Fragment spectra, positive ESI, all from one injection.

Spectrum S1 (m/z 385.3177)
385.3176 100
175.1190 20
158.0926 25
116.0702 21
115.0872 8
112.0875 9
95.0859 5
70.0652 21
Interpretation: [M+H]+ of C20H40N4O3. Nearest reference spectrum C14:0 N-Acyl Arginine, CCCCCCCCCCCCCC(=O)NC(CCCN=C(N)N)C(=O)O; the fit is partial, so an isomer is as likely. Chain, branch and double-bond positions are not determined. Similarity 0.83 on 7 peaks. RT = 12.0 min.
Peak assignments: 70.0652 = C4H8N+ | 95.0859 = C7H11+ | 112.0875 = C5H10N3+ | 115.0872 = C5H11N2O+ | 116.0702 = C5H10NO2+ | 158.0926 = C6H12N3O2+ | 175.1190 = C6H15N4O2+ | 385.3176 = C20H41N4O3+ precursor

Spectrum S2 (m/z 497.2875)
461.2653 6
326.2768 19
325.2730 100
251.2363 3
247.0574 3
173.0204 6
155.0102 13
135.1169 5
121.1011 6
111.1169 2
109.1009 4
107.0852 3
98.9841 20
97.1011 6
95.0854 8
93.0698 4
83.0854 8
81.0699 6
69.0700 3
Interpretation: Likely formula C23H45O9P ([M+H]+, ion C23H46O9P+). Class: Glycerophospholipids. RT = 12.0 min.
Peak assignments: 81.0699 = C6H9+ | 83.0854 = C6H11+ | 93.0698 = C7H9+ | 95.0854 = C7H11+ | 97.1011 = C7H13+ | 98.9841 = H4O4P+ | 109.1009 = C8H13+ | 121.1011 = C9H13+ | 135.1169 = C10H15+ | 155.0102 = C3H8O5P+ | 173.0204 = C3H10O6P+ | 325.2730 = C20H37O3+ | 461.2653 = C23H42O7P+ loss of 2 H2O

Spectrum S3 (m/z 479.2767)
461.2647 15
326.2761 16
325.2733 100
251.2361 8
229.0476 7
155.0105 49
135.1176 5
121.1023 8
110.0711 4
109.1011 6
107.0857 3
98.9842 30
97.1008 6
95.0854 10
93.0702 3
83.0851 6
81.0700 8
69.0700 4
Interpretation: The ion is C23H44O8P+. Class: Glycerophospholipids. RT = 12.0 min.
Peak assignments: 69.0700 = C5H9+ | 81.0700 = C6H9+ | 83.0851 = C6H11+ | 95.0854 = C7H11+ | 97.1008 = C7H13+ | 98.9842 = H4O4P+ | 109.1011 = C8H13+ | 135.1176 = C10H15+ | 155.0105 = C3H8O5P+ | 229.0476 = C6H14O7P+ | 251.2361 = C17H31O+ | 325.2733 = C20H37O3+ | 461.2647 = C23H42O7P+ loss of H2O

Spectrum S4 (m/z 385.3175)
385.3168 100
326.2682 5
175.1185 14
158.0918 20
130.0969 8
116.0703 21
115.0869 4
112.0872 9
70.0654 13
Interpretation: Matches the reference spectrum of C14:0 N-Acyl Arginine. Formula C20H40N4O3, ion [M+H]+, structure CCCCCCCCCCCCCC(=O)NC(CCCN=C(N)N)C(=O)O. Chain isomers are possible. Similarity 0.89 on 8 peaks. RT = 12.0 min.
Peak assignments: 70.0654 = C4H8N+ | 112.0872 = C5H10N3+ | 115.0869 = C5H11N2O+ | 116.0703 = C5H10NO2+ | 130.0969 = C5H12N3O+ | 158.0918 = C6H12N3O2+ | 175.1185 = C6H15N4O2+ | 326.2682 = C19H36NO3+ loss of CH5N3 | 385.3168 = C20H41N4O3+ precursor

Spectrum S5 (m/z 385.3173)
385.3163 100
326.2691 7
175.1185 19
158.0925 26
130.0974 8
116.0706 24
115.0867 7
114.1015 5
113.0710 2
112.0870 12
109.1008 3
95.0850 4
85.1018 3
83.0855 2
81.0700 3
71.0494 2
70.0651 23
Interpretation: Neutral formula C20H40N4O3 ([M+H]+); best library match C14:0 N-Acyl Arginine, SMILES C(CC)CCCCCCCCCCC(=O)NC(CCCN=C(N)N)C(=O)O. Branching and double-bond position are not determined by this spectrum. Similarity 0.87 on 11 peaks. RT = 12.0 min.
Peak assignments: 70.0651 = C4H8N+ | 95.0850 = C7H11+ | 112.0870 = C5H10N3+ | 113.0710 = C5H9N2O+ | 115.0867 = C5H11N2O+ | 116.0706 = C5H10NO2+ | 130.0974 = C5H12N3O+ | 158.0925 = C6H12N3O2+ | 175.1185 = C6H15N4O2+ | 326.2691 = C19H36NO3+ loss of CH5N3 | 385.3163 = C20H41N4O3+ precursor

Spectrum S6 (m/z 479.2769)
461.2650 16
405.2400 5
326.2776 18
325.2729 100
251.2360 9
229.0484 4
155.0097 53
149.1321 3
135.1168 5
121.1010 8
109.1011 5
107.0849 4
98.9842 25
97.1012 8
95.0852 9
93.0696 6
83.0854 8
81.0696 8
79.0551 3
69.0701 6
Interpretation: The ion is C23H44O8P+. Class: Glycerophospholipids. RT = 12.0 min.
Peak assignments: 69.0701 = C5H9+ | 81.0696 = C6H9+ | 83.0854 = C6H11+ | 93.0696 = C7H9+ | 95.0852 = C7H11+ | 97.1012 = C7H13+ | 98.9842 = H4O4P+ | 109.1011 = C8H13+ | 121.1010 = C9H13+ | 135.1168 = C10H15+ | 155.0097 = C3H8O5P+ | 251.2360 = C17H31O+ | 325.2729 = C20H37O3+ | 405.2400 = C20H38O6P+ loss of C3H6O2 | 461.2650 = C23H42O7P+ loss of H2O

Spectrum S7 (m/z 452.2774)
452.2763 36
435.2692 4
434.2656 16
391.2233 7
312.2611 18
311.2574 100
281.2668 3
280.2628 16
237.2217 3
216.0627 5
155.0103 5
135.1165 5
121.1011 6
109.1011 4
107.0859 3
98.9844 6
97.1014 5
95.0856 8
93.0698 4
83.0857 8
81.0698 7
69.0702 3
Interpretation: [M+H]+ of LPE 16:1, C21H42NO7P (rule-based lipid annotation). RT = 12.1 min.
Peak assignments: 81.0698 = C6H9+ | 83.0857 = C6H11+ | 95.0856 = C7H11+ | 97.1014 = C7H13+ | 98.9844 = H4O4P+ | 121.1011 = C9H13+ | 135.1165 = C10H15+ | 155.0103 = C3H8O5P+ | 216.0627 = C5H15NO6P+ | 280.2628 = C18H34NO+ | 311.2574 = C19H35O3+ | 391.2233 = C19H36O6P+ loss of C2H7NO | 434.2656 = C21H41NO6P+ loss of H2O | 452.2763 = C21H43NO7P+ precursor

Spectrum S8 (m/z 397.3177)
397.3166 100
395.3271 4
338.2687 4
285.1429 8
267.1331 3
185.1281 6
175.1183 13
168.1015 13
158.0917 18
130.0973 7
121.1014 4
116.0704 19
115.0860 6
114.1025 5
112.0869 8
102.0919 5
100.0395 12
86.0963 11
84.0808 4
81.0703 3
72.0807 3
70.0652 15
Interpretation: Likely formula C21H40N4O3 ([M+H]+, ion C21H41N4O3+). Class: Carboxylic acids and derivatives. RT = 12.1 min.
Peak assignments: 70.0652 = C4H8N+ | 72.0807 = C4H10N+ | 81.0703 = C6H9+ | 84.0808 = C5H10N+ | 86.0963 = C5H12N+ | 100.0395 = C4H6NO2+ | 102.0919 = C5H12NO+ | 112.0869 = C5H10N3+ | 114.1025 = C5H12N3+ | 115.0860 = C5H11N2O+ | 116.0704 = C5H10NO2+ | 121.1014 = C9H13+ | 130.0973 = C5H12N3O+ | 158.0917 = C6H12N3O2+ | 168.1015 = C9H14NO2+ | 175.1183 = C6H15N4O2+ | 185.1281 = C9H17N2O2+ | 338.2687 = C20H36NO3+ loss of CH5N3 | 397.3166 = C21H41N4O3+ precursor

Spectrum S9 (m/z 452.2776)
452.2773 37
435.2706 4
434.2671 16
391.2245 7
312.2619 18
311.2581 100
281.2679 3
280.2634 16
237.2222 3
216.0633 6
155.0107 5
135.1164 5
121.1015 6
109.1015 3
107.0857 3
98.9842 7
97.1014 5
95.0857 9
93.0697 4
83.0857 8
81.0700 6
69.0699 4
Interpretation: LPE 16:1, C21H42NO7P, [M+H]+; lysophosphatidylethanolamine by its class-specific fragments. RT = 12.1 min.
Peak assignments: 81.0700 = C6H9+ | 83.0857 = C6H11+ | 95.0857 = C7H11+ | 97.1014 = C7H13+ | 98.9842 = H4O4P+ | 121.1015 = C9H13+ | 135.1164 = C10H15+ | 155.0107 = C3H8O5P+ | 216.0633 = C5H15NO6P+ | 280.2634 = C18H34NO+ | 311.2581 = C19H35O3+ | 391.2245 = C19H36O6P+ loss of C2H7NO | 434.2671 = C21H41NO6P+ loss of H2O | 452.2773 = C21H43NO7P+ precursor

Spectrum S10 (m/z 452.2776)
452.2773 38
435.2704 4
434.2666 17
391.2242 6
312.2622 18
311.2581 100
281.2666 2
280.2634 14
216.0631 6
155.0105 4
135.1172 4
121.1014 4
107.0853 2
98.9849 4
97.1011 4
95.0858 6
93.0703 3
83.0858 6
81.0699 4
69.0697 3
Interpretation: [M+H]+ of LPE 16:1, C21H42NO7P (rule-based lipid annotation). RT = 12.1 min.
Peak assignments: 81.0699 = C6H9+ | 83.0858 = C6H11+ | 95.0858 = C7H11+ | 98.9849 = H4O4P+ | 121.1014 = C9H13+ | 216.0631 = C5H15NO6P+ | 280.2634 = C18H34NO+ | 311.2581 = C19H35O3+ | 391.2242 = C19H36O6P+ loss of C2H7NO | 434.2666 = C21H41NO6P+ loss of H2O | 452.2773 = C21H43NO7P+ precursor

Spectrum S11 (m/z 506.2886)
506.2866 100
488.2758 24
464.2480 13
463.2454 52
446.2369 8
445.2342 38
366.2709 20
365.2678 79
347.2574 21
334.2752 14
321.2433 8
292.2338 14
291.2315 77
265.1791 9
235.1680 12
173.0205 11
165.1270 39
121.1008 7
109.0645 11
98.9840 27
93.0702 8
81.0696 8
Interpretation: Likely formula C24H44NO8P ([M+H]+, ion C24H45NO8P+). Class: Glycerophospholipids. RT = 12.2 min.
Peak assignments: 81.0696 = C6H9+ | 93.0702 = C7H9+ | 98.9840 = H4O4P+ | 109.0645 = C7H9O+ | 121.1008 = C9H13+ | 165.1270 = C11H17O+ | 173.0205 = C3H10O6P+ | 235.1680 = C15H23O2+ | 265.1791 = C16H25O3+ | 291.2315 = C19H31O2+ | 321.2433 = C20H33O3+ | 334.2752 = C21H36NO2+ | 347.2574 = C22H35O3+ | 365.2678 = C22H37O4+ | 445.2342 = C22H38O7P+ loss of C2H7NO | 463.2454 = C22H40O8P+ loss of C2H5N | 488.2758 = C24H43NO7P+ loss of H2O | 506.2866 = C24H45NO8P+ precursor
Structure candidates for C24H44NO8P [M+H]+, most likely first: 0.11 CCCCCc1cc(C)c(CCCCCCCCC(=O)OCC(O)COP(=O)(O)OCCN)o1 (in silico) | 0.03 CCCCCc1cc(C)c(CCCCCCCCC(=O)OC(CO)COP(=O)(O)OCCN)o1 (in silico) | 0.86 other

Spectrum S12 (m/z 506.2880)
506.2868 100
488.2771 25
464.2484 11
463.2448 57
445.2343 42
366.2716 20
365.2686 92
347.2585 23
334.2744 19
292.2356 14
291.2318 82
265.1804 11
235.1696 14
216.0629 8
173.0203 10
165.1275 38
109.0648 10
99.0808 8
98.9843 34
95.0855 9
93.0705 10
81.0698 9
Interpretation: Likely formula C24H44NO8P ([M+H]+, ion C24H45NO8P+). Class: Glycerophospholipids. RT = 12.2 min.
Peak assignments: 81.0698 = C6H9+ | 93.0705 = C7H9+ | 95.0855 = C7H11+ | 98.9843 = H4O4P+ | 99.0808 = C6H11O+ | 109.0648 = C7H9O+ | 165.1275 = C11H17O+ | 173.0203 = C3H10O6P+ | 216.0629 = C5H15NO6P+ | 235.1696 = C15H23O2+ | 265.1804 = C16H25O3+ | 291.2318 = C19H31O2+ | 334.2744 = C21H36NO2+ | 347.2585 = C22H35O3+ | 365.2686 = C22H37O4+ | 445.2343 = C22H38O7P+ loss of C2H7NO | 463.2448 = C22H40O8P+ loss of C2H5N | 488.2771 = C24H43NO7P+ loss of H2O | 506.2868 = C24H45NO8P+ precursor
Structure candidates for C24H44NO8P [M+H]+, most likely first: 0.11 CCCCCc1cc(C)c(CCCCCCCCC(=O)OCC(O)COP(=O)(O)OCCN)o1 (in silico) | 0.03 CCCCCc1cc(C)c(CCCCCCCCC(=O)OC(CO)COP(=O)(O)OCCN)o1 (in silico) | 0.86 other

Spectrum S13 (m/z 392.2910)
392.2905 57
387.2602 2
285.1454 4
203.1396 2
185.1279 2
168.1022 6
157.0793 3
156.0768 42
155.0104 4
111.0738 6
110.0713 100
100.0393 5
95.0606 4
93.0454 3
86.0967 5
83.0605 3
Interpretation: Likely formula C22H37N3O3 ([M+H]+, ion C22H38N3O3+). Class: Carboxylic acids and derivatives. RT = 12.2 min.
Peak assignments: 86.0967 = C5H12N+ | 95.0606 = C5H7N2+ | 100.0393 = C4H6NO2+ | 110.0713 = C5H8N3+ | 156.0768 = C6H10N3O2+ | 168.1022 = C9H14NO2+ | 392.2905 = C22H38N3O3+ precursor

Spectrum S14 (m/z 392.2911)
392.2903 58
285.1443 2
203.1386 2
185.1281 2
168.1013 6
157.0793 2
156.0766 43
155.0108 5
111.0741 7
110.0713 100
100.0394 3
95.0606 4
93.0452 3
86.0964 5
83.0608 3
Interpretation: Likely formula C22H37N3O3 ([M+H]+, ion C22H38N3O3+). Class: Carboxylic acids and derivatives. RT = 12.2 min.
Peak assignments: 86.0964 = C5H12N+ | 95.0606 = C5H7N2+ | 110.0713 = C5H8N3+ | 156.0766 = C6H10N3O2+ | 168.1013 = C9H14NO2+ | 392.2903 = C22H38N3O3+ precursor

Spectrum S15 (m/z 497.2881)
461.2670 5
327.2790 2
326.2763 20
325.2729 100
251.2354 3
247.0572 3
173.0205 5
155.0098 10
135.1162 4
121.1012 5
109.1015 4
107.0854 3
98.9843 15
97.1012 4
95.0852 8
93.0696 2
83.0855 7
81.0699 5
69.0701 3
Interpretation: Likely formula C23H45O9P ([M+H]+, ion C23H46O9P+). Class: Glycerophospholipids. RT = 12.2 min.
Peak assignments: 81.0699 = C6H9+ | 83.0855 = C6H11+ | 95.0852 = C7H11+ | 98.9843 = H4O4P+ | 121.1012 = C9H13+ | 135.1162 = C10H15+ | 155.0098 = C3H8O5P+ | 173.0205 = C3H10O6P+ | 325.2729 = C20H37O3+ | 461.2670 = C23H42O7P+ loss of 2 H2O

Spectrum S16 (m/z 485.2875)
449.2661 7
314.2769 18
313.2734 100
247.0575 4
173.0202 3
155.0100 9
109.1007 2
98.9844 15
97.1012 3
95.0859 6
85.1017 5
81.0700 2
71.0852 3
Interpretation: Tentative: LPG 16:0 (C22H45O9P, [M+H]+). Belongs to lysophosphatidylglycerol. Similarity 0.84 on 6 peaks. RT = 12.2 min.
Peak assignments: 109.1007 = C8H13+ | 155.0100 = C3H8O5P+ | 173.0202 = C3H10O6P+ | 247.0575 = C6H16O8P+ | 313.2734 = C19H37O3+ | 449.2661 = C22H42O7P+ loss of 2 H2O

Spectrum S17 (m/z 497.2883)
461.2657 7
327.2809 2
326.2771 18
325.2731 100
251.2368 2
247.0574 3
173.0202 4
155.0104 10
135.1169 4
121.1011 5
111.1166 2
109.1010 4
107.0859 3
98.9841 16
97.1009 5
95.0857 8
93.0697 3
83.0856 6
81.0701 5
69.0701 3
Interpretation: Likely formula C23H45O9P ([M+H]+, ion C23H46O9P+). Class: Glycerophospholipids. RT = 12.3 min.
Peak assignments: 81.0701 = C6H9+ | 83.0856 = C6H11+ | 95.0857 = C7H11+ | 97.1009 = C7H13+ | 98.9841 = H4O4P+ | 121.1011 = C9H13+ | 155.0104 = C3H8O5P+ | 173.0202 = C3H10O6P+ | 325.2731 = C20H37O3+ | 461.2657 = C23H42O7P+ loss of 2 H2O

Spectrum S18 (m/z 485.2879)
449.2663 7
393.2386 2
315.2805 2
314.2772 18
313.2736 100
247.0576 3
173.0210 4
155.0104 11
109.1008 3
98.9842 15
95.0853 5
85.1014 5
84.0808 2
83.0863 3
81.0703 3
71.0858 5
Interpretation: Tentative: LPG 16:0 (C22H45O9P, [M+H]+). Belongs to lysophosphatidylglycerol. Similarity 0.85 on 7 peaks. RT = 12.3 min.
Peak assignments: 109.1008 = C8H13+ | 155.0104 = C3H8O5P+ | 173.0210 = C3H10O6P+ | 247.0576 = C6H16O8P+ | 313.2736 = C19H37O3+ | 449.2663 = C22H42O7P+ loss of 2 H2O

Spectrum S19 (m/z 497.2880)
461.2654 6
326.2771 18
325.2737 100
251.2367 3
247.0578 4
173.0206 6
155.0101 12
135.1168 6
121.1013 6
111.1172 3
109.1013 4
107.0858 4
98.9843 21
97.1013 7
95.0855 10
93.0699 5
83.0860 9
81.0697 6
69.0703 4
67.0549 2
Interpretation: Likely formula C23H45O9P ([M+H]+, ion C23H46O9P+). Class: Glycerophospholipids. RT = 12.3 min.
Peak assignments: 81.0697 = C6H9+ | 83.0860 = C6H11+ | 93.0699 = C7H9+ | 95.0855 = C7H11+ | 97.1013 = C7H13+ | 98.9843 = H4O4P+ | 109.1013 = C8H13+ | 121.1013 = C9H13+ | 135.1168 = C10H15+ | 155.0101 = C3H8O5P+ | 173.0206 = C3H10O6P+ | 325.2737 = C20H37O3+ | 461.2654 = C23H42O7P+ loss of 2 H2O

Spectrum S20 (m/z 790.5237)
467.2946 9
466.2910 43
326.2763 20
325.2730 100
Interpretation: Unassigned. RT = 12.3 min

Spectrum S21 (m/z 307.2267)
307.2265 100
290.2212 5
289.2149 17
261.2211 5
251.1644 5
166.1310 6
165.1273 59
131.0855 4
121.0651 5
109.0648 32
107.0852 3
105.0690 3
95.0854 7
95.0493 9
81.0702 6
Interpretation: The ion is C19H31O3+. RT = 12.3 min.
Peak assignments: 81.0702 = C6H9+ | 95.0493 = C6H7O+ | 95.0854 = C7H11+ | 105.0690 = C8H9+ | 107.0852 = C8H11+ | 109.0648 = C7H9O+ | 121.0651 = C8H9O+ | 131.0855 = C10H11+ | 165.1273 = C11H17O+ | 251.1644 = C15H23O3+ loss of C4H8 | 261.2211 = C18H29O+ loss of CH2O2 | 289.2149 = C19H29O2+ loss of H2O | 307.2265 = C19H31O3+ precursor

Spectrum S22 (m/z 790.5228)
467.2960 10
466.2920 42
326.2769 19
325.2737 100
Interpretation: Unassigned. RT = 12.3 min

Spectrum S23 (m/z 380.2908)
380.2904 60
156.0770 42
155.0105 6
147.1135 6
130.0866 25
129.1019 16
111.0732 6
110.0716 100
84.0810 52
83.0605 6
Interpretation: Likely formula C21H37N3O3 ([M+H]+, ion C21H38N3O3+). Class: Carboxylic acids and derivatives. RT = 12.3 min.
Peak assignments: 83.0605 = C4H7N2+ | 84.0810 = C5H10N+ | 110.0716 = C5H8N3+ | 129.1019 = C6H13N2O+ | 130.0866 = C6H12NO2+ | 147.1135 = C6H15N2O2+ | 156.0770 = C6H10N3O2+ | 380.2904 = C21H38N3O3+ precursor

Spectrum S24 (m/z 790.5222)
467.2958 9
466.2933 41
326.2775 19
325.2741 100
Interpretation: No annotation. RT = 12.3 min

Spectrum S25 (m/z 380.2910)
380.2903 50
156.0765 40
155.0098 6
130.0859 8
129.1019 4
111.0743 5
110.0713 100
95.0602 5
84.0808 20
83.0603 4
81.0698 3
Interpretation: Likely formula C21H37N3O3 ([M+H]+, ion C21H38N3O3+). Class: Carboxylic acids and derivatives. RT = 12.4 min.
Peak assignments: 84.0808 = C5H10N+ | 95.0602 = C5H7N2+ | 110.0713 = C5H8N3+ | 129.1019 = C6H13N2O+ | 130.0859 = C6H12NO2+ | 156.0765 = C6H10N3O2+ | 380.2903 = C21H38N3O3+ precursor

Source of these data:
Organisms in the study include: Burkholderia thailandensis E264, Vibrio coralliilyticus, Pseudoalteromonas
Instrument: impact II
Preparation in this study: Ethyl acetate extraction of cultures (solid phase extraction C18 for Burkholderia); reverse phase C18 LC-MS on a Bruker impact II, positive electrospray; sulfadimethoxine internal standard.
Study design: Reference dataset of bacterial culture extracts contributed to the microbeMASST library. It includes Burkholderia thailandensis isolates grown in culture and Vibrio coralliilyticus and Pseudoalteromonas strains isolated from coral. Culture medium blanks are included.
Extract: dried (lyophilized) material
Material: bacterial culture from coral isolate
Repository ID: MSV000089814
